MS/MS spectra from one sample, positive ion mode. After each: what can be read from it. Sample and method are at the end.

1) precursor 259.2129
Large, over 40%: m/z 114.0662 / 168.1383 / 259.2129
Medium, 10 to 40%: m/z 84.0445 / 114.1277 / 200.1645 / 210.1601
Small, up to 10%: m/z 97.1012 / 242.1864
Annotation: C12H27N4O2+; most likely C12H26N4O2 as [M+H]+. No structure assigned. Likely class: Carboxylic acids and derivatives. Retention 5.3 min.
Fragment ions: 84.0445 C4H6NO+ loss of C8H21N3O; 97.1012 C7H13+ loss of C5H14N4O2; 114.0662 C4H8N3O+ loss of C8H19NO; 114.1277 C7H16N+ loss of C5H11N3O2; 168.1383 C10H18NO+ loss of C2H9N3O; 200.1645 C11H22NO2+ loss of CH5N3; 210.1601 C11H20N3O+ loss of CH7NO; 242.1864 C12H24N3O2+ loss of NH3; 259.2129 C12H27N4O2+ (precursor)

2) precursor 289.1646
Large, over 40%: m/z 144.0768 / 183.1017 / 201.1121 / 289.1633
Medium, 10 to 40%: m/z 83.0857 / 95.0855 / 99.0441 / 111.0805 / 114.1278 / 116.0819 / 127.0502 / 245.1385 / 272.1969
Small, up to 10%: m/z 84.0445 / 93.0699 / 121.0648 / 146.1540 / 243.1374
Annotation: Composition C14H25O6+; not identified further. Retention 5.3 min.
Fragment ions: 83.0857 C6H11+; 93.0699 C7H9+ loss of C7H16O6; 95.0855 C7H11+ loss of C7H14O6; 99.0441 C5H7O2+ loss of C9H18O4; 111.0805 C7H11O+ loss of C7H14O5; 121.0648 C8H9O+ loss of C6H16O5; 183.1017 C10H15O3+ loss of C4H10O3; 201.1121 C10H17O4+ loss of C4H8O2; 245.1385 C12H21O5+ loss of C2H4O; 289.1633 C14H25O6+ (precursor)

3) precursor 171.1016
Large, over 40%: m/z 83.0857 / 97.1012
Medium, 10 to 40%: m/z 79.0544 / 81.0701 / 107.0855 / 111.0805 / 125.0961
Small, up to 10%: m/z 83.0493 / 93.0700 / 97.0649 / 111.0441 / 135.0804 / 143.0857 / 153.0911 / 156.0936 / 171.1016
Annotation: Composition C9H15O3+; not identified further. Retention 5.3 min.
Fragment ions: 79.0544 C6H7+ loss of C3H8O3; 81.0701 C6H9+ loss of C3H6O3; 83.0493 C5H7O+ loss of C4H8O2; 83.0857 C6H11+ loss of C3H4O3; 93.0700 C7H9+ loss of C2H6O3; 97.0649 C6H9O+ loss of C3H6O2; 97.1012 C7H13+ loss of C2H2O3; 107.0855 C8H11+ loss of CH2O2 + H2O; 111.0441 C6H7O2+ loss of C3H8O; 111.0805 C7H11O+ loss of C2H4O2; 125.0961 C8H13O+ loss of CH2O2; 135.0804 C9H11O+ loss of 2 H2O; 153.0911 C9H13O2+ loss of H2O; 171.1016 C9H15O3+ (precursor)

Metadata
Source given for the study: environmental samples
Mass spectrometer: Q Exactive
Sample metadata: material: coastal water dissolved organic matter (PPL extract)
Title: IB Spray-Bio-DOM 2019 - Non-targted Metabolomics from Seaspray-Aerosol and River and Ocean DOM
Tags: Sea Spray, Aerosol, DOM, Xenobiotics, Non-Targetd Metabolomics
